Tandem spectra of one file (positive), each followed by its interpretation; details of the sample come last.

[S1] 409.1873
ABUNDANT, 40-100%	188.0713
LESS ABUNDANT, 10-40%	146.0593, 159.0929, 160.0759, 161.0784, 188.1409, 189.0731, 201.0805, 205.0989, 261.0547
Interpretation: The ion is C22H25N4O4+. Estimated probability 1.00. Elutes at 1.5 min.
Annotated peaks: 146.0593 C9H8NO+; 160.0759 C10H10NO+; 188.0713 C11H10NO2+; 261.0547 C17H9O3+
Structure candidates for C11H12N2O2 [2M+H]+, most likely first: Tryptophan, NC(Cc1c[nH]c2ccccc12)C(=O)O, p=0.30; not listed, p=0.70

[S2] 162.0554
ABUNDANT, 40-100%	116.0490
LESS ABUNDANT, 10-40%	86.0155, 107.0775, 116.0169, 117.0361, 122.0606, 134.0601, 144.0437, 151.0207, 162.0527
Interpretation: Likely formula C9H7NO2 ([M+H]+, ion C9H8NO2+). Estimated probability 0.96. Elutes at 3.1 min.
Annotated peaks: 116.0490 C8H6N+ (loss of CH2O2); 134.0601 C8H8NO+ (loss of CO); 144.0437 C9H6NO+ (loss of H2O)
Structure candidates for C9H7NO2 [M+H]+, most likely first: 2,8-Quinolinediol, O=c1ccc2cccc(O)c2[nH]1, p=0.21; quinoline-2,6-diol, Oc1ccc2nc(O)ccc2c1, p=0.04; 4,6-Dihydroxyquinoline, O=c1cc[nH]c2ccc(O)cc12, p=0.04; not listed, p=0.71

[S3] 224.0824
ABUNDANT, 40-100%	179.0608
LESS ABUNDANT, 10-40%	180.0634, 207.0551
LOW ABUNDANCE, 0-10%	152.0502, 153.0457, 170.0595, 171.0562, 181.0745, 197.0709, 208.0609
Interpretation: C13H9N3O, [M+H]+: phenazine-1-carboxamide or an isomer (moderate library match). n1c2ccccc2nc2c(C(N)=O)cccc12. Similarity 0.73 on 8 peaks. Elutes at 4.0 min.
Annotated peaks: 152.0502 C11H6N+ (loss of C2H4N2O); 170.0595 C11H8NO+ (loss of C2H2N2); 171.0562 C10H7N2O+ (loss of C3H3N); 179.0608 C12H7N2+ (loss of CH3NO); 197.0709 C12H9N2O+ (loss of HCN); 207.0551 C13H7N2O+ (loss of NH3)

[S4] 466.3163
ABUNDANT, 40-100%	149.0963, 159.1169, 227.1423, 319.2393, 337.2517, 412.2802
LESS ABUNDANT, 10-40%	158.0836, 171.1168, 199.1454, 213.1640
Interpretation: The ion is C26H44NO6+. Estimated probability 0.98. Elutes at 4.5 min.
Annotated peaks: 149.0963 C10H13O+; 159.1169 C12H15+; 171.1168 C13H15+; 213.1640 C16H21+; 227.1423 C16H19O+; 337.2517 C24H33O+; 412.2802 C23H40O6+•

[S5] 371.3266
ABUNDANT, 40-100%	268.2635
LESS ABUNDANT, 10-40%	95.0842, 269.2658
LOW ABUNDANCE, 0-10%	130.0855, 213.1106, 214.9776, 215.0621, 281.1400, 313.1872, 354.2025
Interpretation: The ion is C21H43N2O3+. Estimated probability 0.96. Elutes at 5.7 min.
Annotated peaks: 130.0855 C6H12NO2+; 268.2635 C17H34NO+

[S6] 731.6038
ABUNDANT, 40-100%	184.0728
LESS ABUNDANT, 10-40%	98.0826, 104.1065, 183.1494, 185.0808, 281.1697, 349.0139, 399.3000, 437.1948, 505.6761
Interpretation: SM 36:1;O2, C41H83N2O6P, [M+H]+; sphingomyelin by its class-specific fragments. Elutes at 6.0 min.
Annotated peaks: 104.1065 C5H14NO+; 183.1494 C10H19N2O+; 184.0728 C5H15NO4P+

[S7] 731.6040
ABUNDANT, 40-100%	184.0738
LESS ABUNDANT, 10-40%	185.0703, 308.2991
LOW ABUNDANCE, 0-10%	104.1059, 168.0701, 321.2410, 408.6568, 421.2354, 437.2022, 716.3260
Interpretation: SM 36:1;O2, C41H83N2O6P, [M+H]+; sphingomyelin by its class-specific fragments. Only the total of carbons and double bonds is known. Elutes at 6.4 min.
Annotated peaks: 104.1059 C5H14NO+; 184.0738 C5H15NO4P+; 185.0703 C11H9N2O+; 321.2410 C20H33O3+

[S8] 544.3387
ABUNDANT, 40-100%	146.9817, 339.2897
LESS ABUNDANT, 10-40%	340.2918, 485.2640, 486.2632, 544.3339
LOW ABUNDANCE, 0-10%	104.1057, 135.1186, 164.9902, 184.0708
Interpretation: Likely formula C26H52NO7P ([M+Na]+, ion C26H52NNaO7P+). Likely class: Glycerophospholipids. Estimated probability 0.94. Elutes at 6.4 min.
Annotated peaks: 146.9817 C2H5NaO4P+; 339.2897 C21H39O3+; 485.2640 C23H43NaO7P+ (loss of C3H9N); 544.3339 precursor

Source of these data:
Organism listed for the study: Pseudomonas aeruginosa group
Mass spectrometer: maXis
Study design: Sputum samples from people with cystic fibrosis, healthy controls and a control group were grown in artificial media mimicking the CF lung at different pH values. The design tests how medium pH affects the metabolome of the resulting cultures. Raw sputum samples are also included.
This injection: material: sputum culture in artificial CF medium; setting: pH 5.5; health: cystic fibrosis
Study: WinCF pH Experiments
